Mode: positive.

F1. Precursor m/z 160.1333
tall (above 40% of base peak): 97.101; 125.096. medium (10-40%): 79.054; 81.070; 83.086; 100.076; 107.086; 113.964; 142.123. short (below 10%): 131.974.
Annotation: Ion formula C8H18NO2+; adduct and structure open. Estimated probability 1.00. RT 3.3 min.
Annotated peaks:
  m/z 79.054 C6H7+ (C2H11NO2 lost)
  m/z 81.070 C6H9+ (C2H9NO2 lost)
  m/z 83.086 C6H11+ (C2H7NO2 lost)
  m/z 97.101 C7H13+ (CH5NO2 lost)
  m/z 100.076 C5H10NO+ (C3H8O lost)
  m/z 107.086 C8H11+ (2 H2O + NH3 lost)
  m/z 125.096 C8H13O+ (H2O + NH3 lost)
  m/z 142.123 C8H16NO+ (H2O lost)

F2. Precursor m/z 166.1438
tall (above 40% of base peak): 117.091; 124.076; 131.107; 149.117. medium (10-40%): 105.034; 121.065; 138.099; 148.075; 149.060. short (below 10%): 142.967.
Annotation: Ion C7H20NO3+, likely [M+NH4]+ of C7H16O3; structure open. Estimated probability 0.90. RT 3.3 min.
Annotated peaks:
  m/z 117.091 C6H13O2+ (CH7NO lost)
  m/z 131.107 C7H15O2+ (H2O + NH3 lost)
  m/z 149.117 C7H17O3+ (NH3 lost)

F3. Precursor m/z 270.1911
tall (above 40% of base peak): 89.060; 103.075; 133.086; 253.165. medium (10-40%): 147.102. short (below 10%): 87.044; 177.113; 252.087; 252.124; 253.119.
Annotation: C11H24O6, seen as [M+NH4]+; assigned to 2,5,8,11,14-Pentaoxahexadecan-16-ol, COCCOCCOCCOCCOCCO. Likely class: Organooxygen compounds. Estimated probability 0.93. RT 3.4 min.
Chance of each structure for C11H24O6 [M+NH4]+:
  93% 2,5,8,11,14-Pentaoxahexadecan-16-ol, COCCOCCOCCOCCOCCO
  7% none of these
Annotated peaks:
  m/z 87.044 C4H7O2+ (C7H21NO4 lost)
  m/z 89.060 C4H9O2+ (C7H19NO4 lost)
  m/z 103.075 C5H11O2+ (C6H17NO4 lost)
  m/z 133.086 C6H13O3+ (C5H15NO3 lost)
  m/z 147.102 C7H15O3+ (C4H13NO3 lost)
  m/z 177.113 C8H17O4+ (C3H11NO2 lost)
  m/z 253.165 C11H25O6+ (NH3 lost)

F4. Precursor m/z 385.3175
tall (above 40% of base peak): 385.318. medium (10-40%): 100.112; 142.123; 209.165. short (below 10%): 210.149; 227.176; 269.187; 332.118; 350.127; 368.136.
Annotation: Ion C20H41N4O3+, likely [M+H]+ of C20H40N4O3; structure open. Likely class: Carboxylic acids and derivatives. Estimated probability 0.91. RT 3.4 min.
Chance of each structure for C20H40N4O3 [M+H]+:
  19% CC(=O)NCCCCCCNC(=O)CCCCC(=O)NCCCCCCN (in silico)
  81% none of these
Annotated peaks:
  m/z 100.112 C6H14N+
  m/z 142.123 C8H16NO+
  m/z 209.165 C12H21N2O+ (C8H20N2O2 lost)
  m/z 210.149 C12H20NO2+ (C8H21N3O lost)
  m/z 227.176 C12H23N2O2+ (C8H18N2O lost)
  m/z 269.187 C14H25N2O3+ (C6H16N2 lost)
  m/z 385.318 C20H41N4O3+ (precursor)

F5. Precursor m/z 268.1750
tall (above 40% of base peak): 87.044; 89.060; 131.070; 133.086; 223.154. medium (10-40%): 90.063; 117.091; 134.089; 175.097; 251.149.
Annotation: Ion C11H26NO6+, likely [M+NH4]+ of C11H22O6; structure open. Estimated probability 0.90. RT 3.6 min.
Annotated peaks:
  m/z 87.044 C4H7O2+ (C7H19NO4 lost)
  m/z 89.060 C4H9O2+ (C7H17NO4 lost)
  m/z 117.091 C6H13O2+ (C5H13NO4 lost)
  m/z 131.070 C6H11O3+ (C5H15NO3 lost)
  m/z 133.086 C6H13O3+ (C5H13NO3 lost)
  m/z 175.097 C8H15O4+ (C3H11NO2 lost)
  m/z 223.154 C10H23O5+ (CH3NO lost)
  m/z 251.149 C11H23O6+ (NH3 lost)

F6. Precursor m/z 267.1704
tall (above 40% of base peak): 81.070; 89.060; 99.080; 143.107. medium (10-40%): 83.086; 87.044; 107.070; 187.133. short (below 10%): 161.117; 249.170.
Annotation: Ion formula C14H23N2O3+; adduct and structure open. Estimated probability 0.99. RT 3.8 min.
Annotated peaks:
  m/z 81.070 C6H9+ (C8H14N2O3 lost)
  m/z 83.086 C6H11+ (C8H12N2O3 lost)
  m/z 87.044 C4H7O2+ (C10H16N2O lost)
  m/z 99.080 C6H11O+ (C8H12N2O2 lost)
  m/z 107.070 C4H11O3+ (C10H12N2 lost)
  m/z 143.107 C8H15O2+ (C6H8N2O lost)
  m/z 161.117 C8H17O3+ (C6H6N2 lost)
  m/z 187.133 C10H19O3+ (C4H4N2 lost)

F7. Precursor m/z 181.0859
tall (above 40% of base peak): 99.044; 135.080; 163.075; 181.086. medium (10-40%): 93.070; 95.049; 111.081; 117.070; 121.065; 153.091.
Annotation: Ion formula C10H13O3+; adduct and structure open. May be an in-source fragment. Estimated probability 1.00. RT 3.9 min.
Annotated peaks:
  m/z 93.070 C7H9+ (C3H4O3 lost)
  m/z 95.049 C6H7O+ (C4H6O2 lost)
  m/z 99.044 C5H7O2+ (C5H6O lost)
  m/z 111.081 C7H11O+ (C3H2O2 lost)
  m/z 117.070 C9H9+ (CH2O2 + H2O lost)
  m/z 121.065 C8H9O+ (C2H4O2 lost)
  m/z 135.080 C9H11O+ (CH2O2 lost)
  m/z 153.091 C9H13O2+ (CO lost)
  m/z 163.075 C10H11O2+ (H2O lost)
  m/z 181.086 C10H13O3+ (precursor)

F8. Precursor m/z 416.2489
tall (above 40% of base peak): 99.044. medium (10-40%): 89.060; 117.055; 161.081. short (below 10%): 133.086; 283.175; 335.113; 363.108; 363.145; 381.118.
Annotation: Ion C17H38NO10+, likely [M+NH4]+ of C17H34O10; structure open. Estimated probability 0.98. RT 3.9 min.
Annotated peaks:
  m/z 89.060 C4H9O2+
  m/z 99.044 C5H7O2+
  m/z 117.055 C5H9O3+
  m/z 133.086 C6H13O3+
  m/z 161.081 C7H13O4+
  m/z 283.175 C12H27O7+ (C5H11NO3 lost)

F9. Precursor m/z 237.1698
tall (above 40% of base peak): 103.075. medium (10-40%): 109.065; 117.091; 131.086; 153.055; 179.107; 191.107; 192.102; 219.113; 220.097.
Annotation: Ion C11H25O5+, likely [M+H]+ of C11H24O5; structure open. Likely class: Organooxygen compounds. Estimated probability 0.93. RT 4.0 min.
Annotated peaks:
  m/z 103.075 C5H11O2+ (C6H14O3 lost)
  m/z 109.065 C7H9O+ (C4H16O4 lost)
  m/z 117.091 C6H13O2+ (C5H12O3 lost)

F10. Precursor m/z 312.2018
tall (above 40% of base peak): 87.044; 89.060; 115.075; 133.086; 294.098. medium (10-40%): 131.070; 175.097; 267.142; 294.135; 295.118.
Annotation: Ion formula C13H30NO7+; adduct and structure open. Estimated probability 0.93. RT 4.0 min.
Annotated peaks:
  m/z 87.044 C4H7O2+
  m/z 89.060 C4H9O2+
  m/z 115.075 C6H11O2+ (C7H19NO5 lost)
  m/z 131.070 C6H11O3+ (C7H19NO4 lost)
  m/z 133.086 C6H13O3+ (C7H17NO4 lost)

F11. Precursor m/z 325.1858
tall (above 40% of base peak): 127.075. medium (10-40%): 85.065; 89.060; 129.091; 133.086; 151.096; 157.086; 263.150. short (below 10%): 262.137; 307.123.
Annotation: Ion C14H29O8+, likely [M+H]+ of C14H28O8; structure open. Estimated probability 0.94. RT 4.0 min.
Annotated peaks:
  m/z 85.065 C5H9O+
  m/z 89.060 C4H9O2+
  m/z 127.075 C7H11O2+ (C7H18O6 lost)
  m/z 129.091 C7H13O2+ (C7H16O6 lost)
  m/z 133.086 C6H13O3+ (C8H16O5 lost)
  m/z 151.096 C6H15O4+ (C8H14O4 lost)
  m/z 157.086 C8H13O3+ (C6H16O5 lost)
  m/z 263.150 C12H23O6+ (C2H6O2 lost)

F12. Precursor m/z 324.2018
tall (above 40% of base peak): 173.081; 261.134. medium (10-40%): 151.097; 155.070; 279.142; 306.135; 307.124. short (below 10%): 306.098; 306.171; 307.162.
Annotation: Ion C14H30NO7+, likely [M+NH4]+ of C14H26O7; structure open. Estimated probability 0.93. RT 4.0 min.
Annotated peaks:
  m/z 151.097 C6H15O4+ (C8H15NO3 lost)
  m/z 155.070 C8H11O3+ (C6H19NO4 lost)
  m/z 173.081 C8H13O4+ (C6H17NO3 lost)
  m/z 261.134 C12H21O6+ (C2H9NO lost)

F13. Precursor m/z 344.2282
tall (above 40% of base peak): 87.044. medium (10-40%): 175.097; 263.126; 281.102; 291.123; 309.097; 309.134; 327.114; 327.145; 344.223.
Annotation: Ion formula C14H34NO8+; adduct and structure open. This ion alone may not settle the call. Estimated probability 0.94. RT 4.1 min.
Annotated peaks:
  m/z 87.044 C4H7O2+
  m/z 175.097 C8H15O4+ (C6H19NO4 lost)

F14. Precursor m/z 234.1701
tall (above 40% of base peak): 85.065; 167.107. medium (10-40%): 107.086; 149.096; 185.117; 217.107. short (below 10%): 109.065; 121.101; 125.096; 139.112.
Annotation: Ion C11H24NO4+, likely [M+NH4]+ of C11H20O4; structure open. Estimated probability 0.99. RT 4.2 min.
Annotated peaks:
  m/z 85.065 C5H9O+ (C6H15NO3 lost)
  m/z 107.086 C8H11+ (C3H13NO4 lost)
  m/z 109.065 C7H9O+ (C4H15NO3 lost)
  m/z 121.101 C9H13+ (C2H11NO4 lost)
  m/z 125.096 C8H13O+ (C3H11NO3 lost)
  m/z 139.112 C9H15O+ (C2H9NO3 lost)
  m/z 149.096 C10H13O+ (CH11NO3 lost)
  m/z 167.107 C10H15O2+ (CH9NO2 lost)
  m/z 185.117 C10H17O3+ (CH7NO lost)

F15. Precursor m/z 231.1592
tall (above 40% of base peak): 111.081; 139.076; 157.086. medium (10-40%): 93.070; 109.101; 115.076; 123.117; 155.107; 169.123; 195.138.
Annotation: Ion C12H23O4+, likely [M+H]+ of C12H22O4; structure open. Estimated probability 1.00. RT 4.2 min.
Annotated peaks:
  m/z 93.070 C7H9+ (C5H14O4 lost)
  m/z 109.101 C8H13+ (C4H10O4 lost)
  m/z 111.081 C7H11O+ (C5H12O3 lost)
  m/z 115.076 C6H11O2+ (C6H12O2 lost)
  m/z 123.117 C9H15+ (C3H8O4 lost)
  m/z 155.107 C9H15O2+ (C3H8O2 lost)
  m/z 157.086 C8H13O3+ (C4H10O lost)
  m/z 169.123 C10H17O2+ (C2H6O2 lost)
  m/z 195.138 C12H19O2+ (2 H2O lost)

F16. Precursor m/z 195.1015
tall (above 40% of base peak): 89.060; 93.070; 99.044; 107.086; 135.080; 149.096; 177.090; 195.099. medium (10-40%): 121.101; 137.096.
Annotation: Ion formula C11H15O3+; adduct and structure open. May be an in-source fragment. Estimated probability 0.92. RT 4.3 min.
Annotated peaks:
  m/z 93.070 C7H9+ (C4H6O3 lost)
  m/z 99.044 C5H7O2+ (C6H8O lost)
  m/z 107.086 C8H11+ (C3H4O3 lost)
  m/z 121.101 C9H13+ (C2H2O3 lost)
  m/z 135.080 C9H11O+ (C2H4O2 lost)
  m/z 137.096 C9H13O+ (C2H2O2 lost)
  m/z 149.096 C10H13O+ (CH2O2 lost)
  m/z 177.090 C11H13O2+ (H2O lost)

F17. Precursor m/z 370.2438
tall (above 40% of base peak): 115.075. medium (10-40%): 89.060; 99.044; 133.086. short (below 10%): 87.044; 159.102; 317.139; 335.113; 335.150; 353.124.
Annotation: Ion C16H36NO8+, likely [M+NH4]+ of C16H32O8; structure open. Estimated probability 0.96. RT 4.4 min.
Annotated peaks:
  m/z 87.044 C4H7O2+
  m/z 89.060 C4H9O2+
  m/z 99.044 C5H7O2+
  m/z 115.075 C6H11O2+
  m/z 133.086 C6H13O3+
  m/z 159.102 C8H15O3+

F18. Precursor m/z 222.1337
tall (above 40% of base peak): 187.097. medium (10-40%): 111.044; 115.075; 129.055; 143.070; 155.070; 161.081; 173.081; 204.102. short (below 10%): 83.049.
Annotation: Ion C9H20NO5+, likely [M+NH4]+ of C9H16O5; structure open. Estimated probability 1.00. RT 4.4 min.
Chance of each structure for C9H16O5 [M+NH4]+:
  6% COC(=O)CCCCC(=O)OCCO (in silico)
  5% O=C(O)CCCCCC(=O)OCCO (in silico)
  89% none of these
Annotated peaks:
  m/z 83.049 C5H7O+ (C4H13NO4 lost)
  m/z 111.044 C6H7O2+ (C3H13NO3 lost)
  m/z 115.075 C6H11O2+ (C3H9NO3 lost)
  m/z 129.055 C6H9O3+ (C3H11NO2 lost)
  m/z 143.070 C7H11O3+ (C2H9NO2 lost)
  m/z 155.070 C8H11O3+ (CH9NO2 lost)
  m/z 161.081 C7H13O4+ (C2H7NO lost)
  m/z 173.081 C8H13O4+ (CH7NO lost)
  m/z 187.097 C9H15O4+ (H2O + NH3 lost)

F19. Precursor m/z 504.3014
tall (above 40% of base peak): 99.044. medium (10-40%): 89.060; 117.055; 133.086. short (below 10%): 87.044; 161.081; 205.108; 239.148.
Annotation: Ion C21H46NO12+, likely [M+NH4]+ of C21H42O12; structure open. Likely class: Carboxylic acids and derivatives. Estimated probability 0.93. RT 4.4 min.
Chance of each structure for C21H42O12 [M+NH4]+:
  26% O=C(O)CCOCCOCCOCCOCCOCCOCCOCCOCCOCCO
  7% O=C(CCOCCOCCOCCOCCOCCOCCOCCOCCO)OCCO (in silico)
  67% none of these
Annotated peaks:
  m/z 89.060 C4H9O2+
  m/z 99.044 C5H7O2+
  m/z 117.055 C5H9O3+
  m/z 133.086 C6H13O3+
  m/z 161.081 C7H13O4+
  m/z 239.148 C10H23O6+

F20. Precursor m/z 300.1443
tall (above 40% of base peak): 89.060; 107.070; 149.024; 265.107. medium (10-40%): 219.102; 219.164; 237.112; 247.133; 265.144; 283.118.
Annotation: Ion C14H22NO6+, likely [M+NH4]+ of C14H18O6; structure open. Estimated probability 0.95. RT 4.5 min.
Annotated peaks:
  m/z 89.060 C4H9O2+
  m/z 107.070 C4H11O3+ (C10H11NO3 lost)
  m/z 149.024 C8H5O3+ (C6H17NO3 lost)
  m/z 219.102 C13H15O3+ (CH7NO3 lost)
  m/z 237.112 C13H17O4+ (CH5NO2 lost)
  m/z 265.107 C14H17O5+ (H2O + NH3 lost)
  m/z 283.118 C14H19O6+ (NH3 lost)

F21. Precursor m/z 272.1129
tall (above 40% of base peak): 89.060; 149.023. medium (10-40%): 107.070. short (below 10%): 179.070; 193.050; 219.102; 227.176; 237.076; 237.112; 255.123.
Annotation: Ion formula C12H18NO6+; adduct and structure open. Likely class: Benzene and substituted derivatives. Estimated probability 1.00. RT 4.5 min.
Annotated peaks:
  m/z 89.060 C4H9O2+ (C8H9NO4 lost)
  m/z 107.070 C4H11O3+ (C8H7NO3 lost)
  m/z 149.023 C8H5O3+ (C4H13NO3 lost)
  m/z 193.050 C10H9O4+ (C2H9NO2 lost)
  m/z 237.076 C12H13O5+ (H2O + NH3 lost)

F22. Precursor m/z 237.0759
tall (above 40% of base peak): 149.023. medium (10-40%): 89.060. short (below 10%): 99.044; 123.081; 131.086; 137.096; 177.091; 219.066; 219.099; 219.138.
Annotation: Ion formula C12H13O5+; adduct and structure open. Estimated probability 1.00. RT 4.5 min.
Annotated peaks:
  m/z 89.060 C4H9O2+ (C8H4O3 lost)
  m/z 99.044 C5H7O2+ (C7H6O3 lost)
  m/z 123.081 C8H11O+ (C4H2O4 lost)
  m/z 131.086 C10H11+ (C2H2O5 lost)
  m/z 137.096 C9H13O+ (C3O4 lost)
  m/z 149.023 C8H5O3+ (C4H8O2 lost)
  m/z 219.066 C12H11O4+ (H2O lost)

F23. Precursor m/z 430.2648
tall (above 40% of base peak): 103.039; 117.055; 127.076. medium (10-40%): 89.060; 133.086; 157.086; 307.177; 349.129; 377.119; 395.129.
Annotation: Ion C18H40NO10+, likely [M+NH4]+ of C18H36O10; structure open. Estimated probability 0.96. RT 4.5 min.
Annotated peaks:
  m/z 89.060 C4H9O2+
  m/z 103.039 C4H7O3+
  m/z 117.055 C5H9O3+
  m/z 127.076 C7H11O2+
  m/z 133.086 C6H13O3+
  m/z 157.086 C8H13O3+

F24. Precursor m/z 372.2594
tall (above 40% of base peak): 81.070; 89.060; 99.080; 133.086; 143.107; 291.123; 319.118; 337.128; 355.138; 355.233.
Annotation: Ion C16H38NO8+, likely [M+NH4]+ of C16H34O8; structure open. Estimated probability 0.97. RT 4.6 min.
Annotated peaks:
  m/z 81.070 C6H9+
  m/z 89.060 C4H9O2+
  m/z 99.080 C6H11O+
  m/z 133.086 C6H13O3+
  m/z 143.107 C8H15O2+
  m/z 355.233 C16H35O8+ (NH3 lost)

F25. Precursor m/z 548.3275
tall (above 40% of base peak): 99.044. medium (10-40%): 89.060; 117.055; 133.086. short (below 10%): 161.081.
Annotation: Ion C23H50NO13+, likely [M+NH4]+ of C23H46O13; structure open. Estimated probability 0.96. RT 4.6 min.
Chance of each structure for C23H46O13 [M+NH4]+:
  13% O=C(O)CCOCCOCCOCCOCCOCCOCCOCCOCCOCCOCCO
  8% O=C(CCOCCOCCOCCOCCOCCOCCOCCOCCOCCO)OCCO (in silico)
  79% none of these
Annotated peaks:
  m/z 89.060 C4H9O2+
  m/z 99.044 C5H7O2+
  m/z 117.055 C5H9O3+
  m/z 133.086 C6H13O3+
  m/z 161.081 C7H13O4+

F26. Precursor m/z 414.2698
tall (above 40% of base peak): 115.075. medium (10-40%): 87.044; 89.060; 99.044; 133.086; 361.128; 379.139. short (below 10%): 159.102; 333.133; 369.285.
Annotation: Ion C18H40NO9+, likely [M+NH4]+ of C18H36O9; structure open. Estimated probability 0.97. RT 4.7 min.
Chance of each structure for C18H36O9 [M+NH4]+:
  27% C=COCCOCCOCCOCCOCCOCCOCCOCCO
  73% none of these
Annotated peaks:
  m/z 87.044 C4H7O2+
  m/z 89.060 C4H9O2+
  m/z 99.044 C5H7O2+
  m/z 115.075 C6H11O2+
  m/z 133.086 C6H13O3+
  m/z 159.102 C8H15O3+

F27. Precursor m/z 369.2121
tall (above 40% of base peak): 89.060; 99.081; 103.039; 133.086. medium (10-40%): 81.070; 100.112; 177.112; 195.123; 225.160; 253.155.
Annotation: Ion C16H33O9+, likely [M+H]+ of C16H32O9; structure open. Estimated probability 0.92. RT 4.7 min.
Annotated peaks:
  m/z 81.070 C6H9+
  m/z 89.060 C4H9O2+
  m/z 99.081 C6H11O+
  m/z 103.039 C4H7O3+
  m/z 133.086 C6H13O3+
  m/z 177.112 C8H17O4+ (C8H16O5 lost)
  m/z 195.123 C8H19O5+ (C8H14O4 lost)

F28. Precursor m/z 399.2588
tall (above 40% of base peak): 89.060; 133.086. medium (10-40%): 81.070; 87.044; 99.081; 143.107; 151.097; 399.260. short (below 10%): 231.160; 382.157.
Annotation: Ion C18H39O9+, likely [M+H]+ of C18H38O9; structure open. Likely class: Organooxygen compounds. Estimated probability 0.97. RT 4.8 min.
Chance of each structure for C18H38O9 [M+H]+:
  8% CCC(CO)(COCCOCCOCCO)COCCOCCOCCO (in silico)
  5% CCC(COCCOCCO)(COCCOCCO)COCCOCCO
  87% none of these
Annotated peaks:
  m/z 81.070 C6H9+
  m/z 87.044 C4H7O2+
  m/z 89.060 C4H9O2+
  m/z 99.081 C6H11O+
  m/z 133.086 C6H13O3+
  m/z 143.107 C8H15O2+
  m/z 151.097 C6H15O4+
  m/z 399.260 C18H39O9+ (precursor)

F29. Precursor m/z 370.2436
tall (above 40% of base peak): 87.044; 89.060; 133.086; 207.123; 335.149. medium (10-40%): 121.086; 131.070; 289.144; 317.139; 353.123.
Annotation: Ion C16H36NO8+, likely [M+NH4]+ of C16H32O8; structure open. Estimated probability 0.96. RT 4.9 min.
Annotated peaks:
  m/z 87.044 C4H7O2+
  m/z 89.060 C4H9O2+
  m/z 121.086 C5H13O3+
  m/z 131.070 C6H11O3+
  m/z 133.086 C6H13O3+
  m/z 207.123 C9H19O5+ (C7H17NO3 lost)

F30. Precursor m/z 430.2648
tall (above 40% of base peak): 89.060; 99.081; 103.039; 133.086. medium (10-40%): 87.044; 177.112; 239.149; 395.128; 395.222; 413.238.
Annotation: Ion C18H40NO10+, likely [M+NH4]+ of C18H36O10; structure open. Estimated probability 0.97. RT 4.9 min.
Annotated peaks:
  m/z 87.044 C4H7O2+
  m/z 89.060 C4H9O2+
  m/z 99.081 C6H11O+
  m/z 103.039 C4H7O3+
  m/z 133.086 C6H13O3+
  m/z 177.112 C8H17O4+
  m/z 239.149 C10H23O6+ (C8H17NO4 lost)
  m/z 413.238 C18H37O10+ (NH3 lost)

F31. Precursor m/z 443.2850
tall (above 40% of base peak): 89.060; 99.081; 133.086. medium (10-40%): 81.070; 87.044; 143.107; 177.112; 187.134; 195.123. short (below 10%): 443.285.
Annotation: Ion C20H43O10+, likely [M+H]+ of C20H42O10; structure open. Likely class: Organooxygen compounds. Estimated probability 0.96. RT 5.0 min.
Chance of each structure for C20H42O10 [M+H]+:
  8% CCC(CO)(COCCOCCOCCO)COCCOCCOCCOCCO (in silico)
  7% CCC(COCCOCCO)(COCCOCCO)COCCOCCOCCO
  4% CCC(O)COCCOCCOCCOCCOCCOCCOCCOCCO
  3% OCCOCCOCCOCCOCCCCC(O)COCCOCCOCCO (in silico)
  78% none of these
Annotated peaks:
  m/z 81.070 C6H9+
  m/z 87.044 C4H7O2+
  m/z 89.060 C4H9O2+
  m/z 99.081 C6H11O+
  m/z 133.086 C6H13O3+
  m/z 143.107 C8H15O2+
  m/z 177.112 C8H17O4+
  m/z 187.134 C10H19O3+
  m/z 195.123 C8H19O5+
  m/z 443.285 C20H43O10+ (precursor)

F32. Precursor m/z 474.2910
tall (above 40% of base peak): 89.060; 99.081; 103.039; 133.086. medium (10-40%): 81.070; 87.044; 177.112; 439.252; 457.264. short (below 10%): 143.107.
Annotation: Ion C20H44NO11+, likely [M+NH4]+ of C20H40O11; structure open. Estimated probability 0.98. RT 5.0 min.
Annotated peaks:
  m/z 81.070 C6H9+
  m/z 87.044 C4H7O2+
  m/z 89.060 C4H9O2+
  m/z 99.081 C6H11O+
  m/z 103.039 C4H7O3+
  m/z 133.086 C6H13O3+
  m/z 143.107 C8H15O2+
  m/z 177.112 C8H17O4+
  m/z 457.264 C20H41O11+ (NH3 lost)

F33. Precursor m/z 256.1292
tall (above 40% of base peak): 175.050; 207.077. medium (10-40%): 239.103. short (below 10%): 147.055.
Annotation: Ion C11H18N3O4+, likely [M+NH4]+ of C11H14N2O4; structure open. Likely class: Benzene and substituted derivatives. Estimated probability 0.98. RT 5.1 min.
Chance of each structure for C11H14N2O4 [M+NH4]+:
  21% Obtucarbamate A, COC(=O)Nc1ccc(C)c(NC(=O)OC)c1
  4% Obtucarbamate B, COC(=O)Nc1cccc(NC(=O)OC)c1C
  75% none of these
Annotated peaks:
  m/z 175.050 C9H7N2O2+ (C2H11NO2 lost)
  m/z 207.077 C10H11N2O3+ (CH7NO lost)
  m/z 239.103 C11H15N2O4+ (NH3 lost)

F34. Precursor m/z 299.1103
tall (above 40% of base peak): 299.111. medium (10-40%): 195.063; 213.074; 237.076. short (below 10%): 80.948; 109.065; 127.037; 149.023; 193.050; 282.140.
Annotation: Ion C12H20NaO7+, likely [M+Na]+ of C12H20O7; structure open. Estimated probability 0.97. RT 5.1 min.
Chance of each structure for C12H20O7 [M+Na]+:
  15% 3R-[3R-(3R-Hydroxybutyryloxy)-butyryloxy)buteric acid, CC(O)CC(=O)OC(C)CC(=O)OC(C)CC(=O)O
  85% none of these
Annotated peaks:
  m/z 109.065 C7H9O+ (C5H11NaO6 lost)
  m/z 127.037 C4H8NaO3+ (C8H12O4 lost)
  m/z 149.023 C8H5O3+ (C4H15NaO4 lost)
  m/z 193.050 C10H9O4+ (C2H11NaO3 lost)
  m/z 195.063 C8H12NaO4+ (C4H8O3 lost)
  m/z 213.074 C8H14NaO5+ (C4H6O2 lost)
  m/z 299.111 C12H20NaO7+ (precursor)

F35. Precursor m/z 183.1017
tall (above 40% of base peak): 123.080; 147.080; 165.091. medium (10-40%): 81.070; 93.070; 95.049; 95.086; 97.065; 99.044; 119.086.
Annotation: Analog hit: 3-hydroxy-4-decenoic acid | CCCCCC=CC(O)CC(=O)O | [M+H-H2O]+ | delta +13.9793 | +O -H2. Ion formula C10H15O3+. The formula is firmer than the structure. RT 5.3 min.
Annotated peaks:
  m/z 81.070 C6H9+ (C4H6O3 lost)
  m/z 93.070 C7H9+ (C3H6O3 lost)
  m/z 95.049 C6H7O+ (C4H8O2 lost)
  m/z 95.086 C7H11+ (C3H4O3 lost)
  m/z 97.065 C6H9O+ (C4H6O2 lost)
  m/z 99.044 C5H7O2+ (C5H8O lost)
  m/z 123.080 C8H11O+ (C2H4O2 lost)
  m/z 147.080 C10H11O+ (2 H2O lost)
  m/z 165.091 C10H13O2+ (H2O lost)

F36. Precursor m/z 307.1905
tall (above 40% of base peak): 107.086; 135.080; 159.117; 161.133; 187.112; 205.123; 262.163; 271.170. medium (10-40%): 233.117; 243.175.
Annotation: Ion formula C18H27O4+; adduct and structure open. Estimated probability 1.00. RT 5.4 min.
Annotated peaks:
  m/z 107.086 C8H11+
  m/z 135.080 C9H11O+ (C9H16O3 lost)
  m/z 159.117 C12H15+ (C6H12O4 lost)
  m/z 161.133 C12H17+ (C6H10O4 lost)
  m/z 187.112 C13H15O+ (C5H12O3 lost)
  m/z 205.123 C13H17O2+ (C5H10O2 lost)
  m/z 233.117 C14H17O3+ (C4H10O lost)
  m/z 243.175 C17H23O+ (CH2O2 + H2O lost)
  m/z 271.170 C18H23O2+ (2 H2O lost)

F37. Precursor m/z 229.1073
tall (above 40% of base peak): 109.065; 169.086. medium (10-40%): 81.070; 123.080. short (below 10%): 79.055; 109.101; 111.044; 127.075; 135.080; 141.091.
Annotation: Ion C11H17O5+, likely [M+H]+ of C11H16O5; structure open. Estimated probability 0.96. RT 5.4 min.
Annotated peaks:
  m/z 81.070 C6H9+ (C5H8O5 lost)
  m/z 109.065 C7H9O+ (C4H8O4 lost)
  m/z 109.101 C8H13+ (C3H4O5 lost)
  m/z 111.044 C6H7O2+ (C5H10O3 lost)
  m/z 123.080 C8H11O+ (C3H6O4 lost)
  m/z 127.075 C7H11O2+ (C4H6O3 lost)
  m/z 141.091 C8H13O2+ (C3H4O3 lost)
  m/z 169.086 C9H13O3+ (C2H4O2 lost)

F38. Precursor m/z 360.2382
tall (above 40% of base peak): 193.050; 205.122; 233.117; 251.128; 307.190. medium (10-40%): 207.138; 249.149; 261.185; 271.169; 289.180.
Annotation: Ion C18H34NO6+, likely [M+NH4]+ of C18H30O6; structure open. Estimated probability 0.90. RT 5.4 min.
Chance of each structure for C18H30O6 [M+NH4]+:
  10% CC(=CC(=O)O)CC1CCC(CC2OC2C(C)C(C)O)C(O)C1O
  90% none of these
Annotated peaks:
  m/z 193.050 C10H9O4+ (C8H25NO2 lost)
  m/z 249.149 C15H21O3+ (C3H13NO3 lost)
  m/z 261.185 C17H25O2+ (CH9NO4 lost)
  m/z 271.169 C18H23O2+ (H11NO4 lost)
  m/z 289.180 C18H25O3+ (H9NO3 lost)
  m/z 307.190 C18H27O4+ (2 H2O + NH3 lost)

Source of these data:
Source given for the study: environmental samples
Instrument: Q Exactive
Study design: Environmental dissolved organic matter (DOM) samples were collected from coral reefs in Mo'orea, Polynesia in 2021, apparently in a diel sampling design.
Setting: coral reef
Material: reef water dissolved organic matter
Dataset: Moorea2021 Diel PearlJam Recharge
